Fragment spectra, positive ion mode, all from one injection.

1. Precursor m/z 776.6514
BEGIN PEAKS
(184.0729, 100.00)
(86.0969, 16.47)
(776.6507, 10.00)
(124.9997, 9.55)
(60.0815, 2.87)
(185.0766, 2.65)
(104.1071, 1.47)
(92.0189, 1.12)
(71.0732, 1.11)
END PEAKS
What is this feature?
Lipid: PC O-36:0 (C44H90NO7P, [M+H]+). Only the total of carbons and double bonds is known. Elutes at 973 s.
Peak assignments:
86.0969: C5H12N+
124.9997: C2H6O4P+
184.0729: C5H15NO4P+
776.6507: C44H91NO7P+ precursor

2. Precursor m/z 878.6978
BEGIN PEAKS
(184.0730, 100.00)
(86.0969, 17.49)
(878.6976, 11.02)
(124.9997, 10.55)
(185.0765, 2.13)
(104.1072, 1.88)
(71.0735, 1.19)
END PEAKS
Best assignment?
Lipid: PC O-44:5 (C52H96NO7P, [M+H]+). Elutes at 974 s.
Peak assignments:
86.0969: C5H12N+
124.9997: C2H6O4P+
184.0730: C5H15NO4P+
878.6976: C52H97NO7P+ precursor

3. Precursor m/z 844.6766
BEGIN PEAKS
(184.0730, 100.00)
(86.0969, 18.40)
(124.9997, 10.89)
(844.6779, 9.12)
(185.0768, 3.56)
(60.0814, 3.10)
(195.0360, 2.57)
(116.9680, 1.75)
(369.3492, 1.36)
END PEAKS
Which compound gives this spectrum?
PC 40:1, C48H94NO8P, [M+H]+; phosphatidylcholine by its class-specific fragments. Elutes at 978 s.
Peak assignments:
86.0969: C5H12N+
124.9997: C2H6O4P+
184.0730: C5H15NO4P+
844.6779: C48H95NO8P+ precursor

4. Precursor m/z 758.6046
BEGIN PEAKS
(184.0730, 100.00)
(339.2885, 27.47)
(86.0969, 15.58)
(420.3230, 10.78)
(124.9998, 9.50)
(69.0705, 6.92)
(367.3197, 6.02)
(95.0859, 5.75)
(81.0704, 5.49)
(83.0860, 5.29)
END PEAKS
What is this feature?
The ion is C43H85NO7P+. Estimated probability 0.98. Elutes at 979 s.
Peak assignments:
69.0705: C5H9+
81.0704: C6H9+
83.0860: C6H11+
86.0969: C5H12N+
95.0859: C7H11+
124.9998: C2H6O4P+
184.0730: C5H15NO4P+
420.3230: C26H44O4+•

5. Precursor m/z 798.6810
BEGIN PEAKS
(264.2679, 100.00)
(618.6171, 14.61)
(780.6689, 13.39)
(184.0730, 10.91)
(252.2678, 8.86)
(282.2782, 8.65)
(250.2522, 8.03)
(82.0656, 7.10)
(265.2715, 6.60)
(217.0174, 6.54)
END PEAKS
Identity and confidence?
[M+H]+ of HexCer 18:1;O2/23:0, C47H91NO8 (rule-based lipid annotation). Elutes at 980 s.
Peak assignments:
82.0656: C5H8N+

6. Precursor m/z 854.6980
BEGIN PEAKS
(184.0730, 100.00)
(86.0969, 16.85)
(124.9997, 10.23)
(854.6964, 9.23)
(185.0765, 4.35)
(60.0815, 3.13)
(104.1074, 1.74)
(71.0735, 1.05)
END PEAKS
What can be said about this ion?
ether phosphatidylcholine; PC O-42:3; C50H96NO7P; [M+H]+. Elutes at 982 s.
Peak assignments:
86.0969: C5H12N+
124.9997: C2H6O4P+
184.0730: C5H15NO4P+
854.6964: C50H97NO7P+ precursor

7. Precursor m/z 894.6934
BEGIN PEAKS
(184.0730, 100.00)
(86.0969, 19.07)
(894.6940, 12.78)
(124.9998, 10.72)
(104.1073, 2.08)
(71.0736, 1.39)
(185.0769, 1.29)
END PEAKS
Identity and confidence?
Lipid: PC 44:4 (C52H96NO8P, [M+H]+). Elutes at 983 s.
Peak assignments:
86.0969: C5H12N+
124.9998: C2H6O4P+
184.0730: C5H15NO4P+
894.6940: C52H97NO8P+ precursor

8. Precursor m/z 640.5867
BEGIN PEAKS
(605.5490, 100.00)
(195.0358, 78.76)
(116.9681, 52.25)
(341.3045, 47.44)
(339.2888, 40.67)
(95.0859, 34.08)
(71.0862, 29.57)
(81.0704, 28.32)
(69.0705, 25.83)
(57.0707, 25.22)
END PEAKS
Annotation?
diacylglycerol; DG 18:0_18:1; C39H74O5; [M+NH4]+. Elutes at 987 s.
Peak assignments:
57.0707: C4H9+
69.0705: C5H9+
71.0862: C5H11+
81.0704: C6H9+
95.0859: C7H11+

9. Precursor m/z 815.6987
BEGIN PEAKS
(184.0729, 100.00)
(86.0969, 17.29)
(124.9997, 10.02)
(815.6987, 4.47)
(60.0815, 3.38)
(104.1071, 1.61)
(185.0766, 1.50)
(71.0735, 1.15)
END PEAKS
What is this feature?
Lipid: SM 42:1;O2 (C47H95N2O6P, [M+H]+). Elutes at 989 s.
Peak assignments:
86.0969: C5H12N+
124.9997: C2H6O4P+
184.0729: C5H15NO4P+
815.6987: C47H96N2O6P+ precursor

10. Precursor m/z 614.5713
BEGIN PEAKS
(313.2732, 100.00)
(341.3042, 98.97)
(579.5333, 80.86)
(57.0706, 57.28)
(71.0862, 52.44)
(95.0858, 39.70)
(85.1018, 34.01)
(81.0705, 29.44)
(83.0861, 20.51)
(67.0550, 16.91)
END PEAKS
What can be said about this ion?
Lipid: DG 16:0_18:0 (C37H72O5, [M+NH4]+). Elutes at 991 s.
Peak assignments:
57.0706: C4H9+
67.0550: C5H7+
71.0862: C5H11+
81.0705: C6H9+
83.0861: C6H11+
85.1018: C6H13+
95.0858: C7H11+

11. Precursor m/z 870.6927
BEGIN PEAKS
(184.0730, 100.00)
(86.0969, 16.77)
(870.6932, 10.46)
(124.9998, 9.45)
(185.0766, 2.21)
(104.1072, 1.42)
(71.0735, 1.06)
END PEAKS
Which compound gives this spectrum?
Lipid: PC 42:2 (C50H96NO8P, [M+H]+). Elutes at 993 s.
Peak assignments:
86.0969: C5H12N+
124.9998: C2H6O4P+
184.0730: C5H15NO4P+
870.6932: C50H97NO8P+ precursor

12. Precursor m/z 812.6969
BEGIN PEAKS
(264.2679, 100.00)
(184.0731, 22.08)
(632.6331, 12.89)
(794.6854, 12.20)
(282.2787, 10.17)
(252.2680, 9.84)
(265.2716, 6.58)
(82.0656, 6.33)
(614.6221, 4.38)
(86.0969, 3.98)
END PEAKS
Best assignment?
Lipid: HexCer 18:1;O2/24:0 (C48H93NO8, [M+H]+). Double-bond positions are not determined. Elutes at 995 s.
Peak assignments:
82.0656: C5H8N+

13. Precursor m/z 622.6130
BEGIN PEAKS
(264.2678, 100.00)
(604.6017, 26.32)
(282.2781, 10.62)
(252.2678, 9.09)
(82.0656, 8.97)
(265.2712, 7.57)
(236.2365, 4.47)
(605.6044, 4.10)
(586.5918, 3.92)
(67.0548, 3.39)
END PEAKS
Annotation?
Head-group and chain ions give ceramide: Cer 18:1;O2/22:0, C40H79NO3, [M+H]+. Double-bond positions are not determined. Elutes at 996 s.
Peak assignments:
82.0656: C5H8N+

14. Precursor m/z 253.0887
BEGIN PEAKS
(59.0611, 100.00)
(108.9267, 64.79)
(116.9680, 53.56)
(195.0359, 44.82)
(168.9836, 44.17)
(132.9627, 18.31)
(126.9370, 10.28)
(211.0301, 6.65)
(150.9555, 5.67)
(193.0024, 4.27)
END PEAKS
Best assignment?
No annotation. Elutes at 1001 s.

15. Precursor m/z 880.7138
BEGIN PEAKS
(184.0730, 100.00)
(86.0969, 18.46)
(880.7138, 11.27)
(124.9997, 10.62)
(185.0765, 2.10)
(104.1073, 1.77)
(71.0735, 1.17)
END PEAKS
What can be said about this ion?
Lipid: PC O-44:4 (C52H98NO7P, [M+H]+). Elutes at 1003 s.
Peak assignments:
86.0969: C5H12N+
124.9997: C2H6O4P+
184.0730: C5H15NO4P+
880.7138: C52H99NO7P+ precursor

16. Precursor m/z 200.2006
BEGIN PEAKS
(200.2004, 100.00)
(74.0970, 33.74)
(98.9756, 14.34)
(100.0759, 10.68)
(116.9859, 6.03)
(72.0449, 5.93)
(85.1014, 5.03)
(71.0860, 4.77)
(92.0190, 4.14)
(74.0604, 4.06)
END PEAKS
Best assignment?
Ion C12H26NO+, likely [M+H]+ of C12H25NO; structure open. Estimated probability 0.95. Elutes at 1006 s.
Peak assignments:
71.0860: C5H11+
72.0449: C3H6NO+
74.0604: C3H8NO+
74.0970: C4H12N+
85.1014: C6H13+
100.0759: C5H10NO+
200.2004: C12H26NO+ precursor

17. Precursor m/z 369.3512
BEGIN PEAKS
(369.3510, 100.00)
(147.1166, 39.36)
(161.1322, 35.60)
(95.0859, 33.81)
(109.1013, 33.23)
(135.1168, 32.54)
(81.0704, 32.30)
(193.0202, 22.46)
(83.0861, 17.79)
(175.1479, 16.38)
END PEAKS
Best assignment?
The ion is C27H45+. Estimated probability 1.00. Elutes at 1007 s.
Structure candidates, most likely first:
Cholestan-3-One, CC(C)CCCC(C)C1CCC2C3CCC4CC(=O)CCC4(C)C3CCC12C as [M+H-H2O]+ 0.18
5-beta-cholestan-3-beta,6-beta-diol, CC(C)CCCC(C)C1CCC2C3CC(O)C4CC(O)CCC4(C)C3CCC12C as [M+H-2H2O]+ 0.07
5beta-cholestane-3alpha,7alpha-diol, CC(C)CCCC(C)C1CCC2C3C(O)CC4CC(O)CCC4(C)C3CCC12C as [M+H-2H2O]+ 0.06
5alpha-Hydroxycholesterol, CC(C)CCCC(C)C1CCC2C3CCC4(O)CC(O)CCC4(C)C3CCC12C as [M+H-2H2O]+ 0.06
CC(C)CCCC(C)C1CCC2C3CCC4CC(O)CC(O)C4(C)C3CCC12C as [M+H-2H2O]+ 0.05
other 0.58
Peak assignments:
81.0704: C6H9+
83.0861: C6H11+
95.0859: C7H11+
109.1013: C8H13+
135.1168: C10H15+
147.1166: C11H15+
161.1322: C12H17+
175.1479: C13H19+
369.3510: C27H45+ precursor

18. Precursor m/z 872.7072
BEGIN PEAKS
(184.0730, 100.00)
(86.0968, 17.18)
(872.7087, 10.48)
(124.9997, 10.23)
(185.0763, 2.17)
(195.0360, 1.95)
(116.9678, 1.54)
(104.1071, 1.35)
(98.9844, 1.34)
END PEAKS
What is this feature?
Level 3: PC 42:1 | C50H98NO8P | [M+H]+. Elutes at 1012 s.
Peak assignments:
86.0968: C5H12N+
124.9997: C2H6O4P+
184.0730: C5H15NO4P+
872.7087: C50H99NO8P+ precursor

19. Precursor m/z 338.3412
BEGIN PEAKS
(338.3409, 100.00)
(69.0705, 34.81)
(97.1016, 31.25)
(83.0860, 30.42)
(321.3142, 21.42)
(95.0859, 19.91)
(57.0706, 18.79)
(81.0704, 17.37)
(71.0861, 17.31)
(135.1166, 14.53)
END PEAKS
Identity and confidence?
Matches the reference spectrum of FA 22:1 amide: C22H43NO, ion [M+H]+. Elutes at 1014 s.
Peak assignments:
57.0706: C4H9+
69.0705: C5H9+
71.0861: C5H11+
81.0704: C6H9+
83.0860: C6H11+
95.0859: C7H11+
97.1016: C7H13+
135.1166: C10H15+
338.3409: C22H44NO+ precursor

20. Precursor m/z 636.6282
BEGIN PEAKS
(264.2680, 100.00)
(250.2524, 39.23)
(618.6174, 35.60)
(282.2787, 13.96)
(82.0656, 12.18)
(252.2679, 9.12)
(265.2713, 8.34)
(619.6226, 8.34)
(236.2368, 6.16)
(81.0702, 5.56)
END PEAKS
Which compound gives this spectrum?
ceramide; Cer 41:1;O2; C41H81NO3; [M+H]+. Elutes at 1016 s.
Peak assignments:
81.0702: C6H9+
82.0656: C5H8N+

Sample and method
Acquired on: Q-Exactive MS
Study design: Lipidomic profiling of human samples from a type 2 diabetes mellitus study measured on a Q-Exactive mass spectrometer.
Run type: pooled QC
Title: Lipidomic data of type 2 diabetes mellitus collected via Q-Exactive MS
Keywords: metabolomics
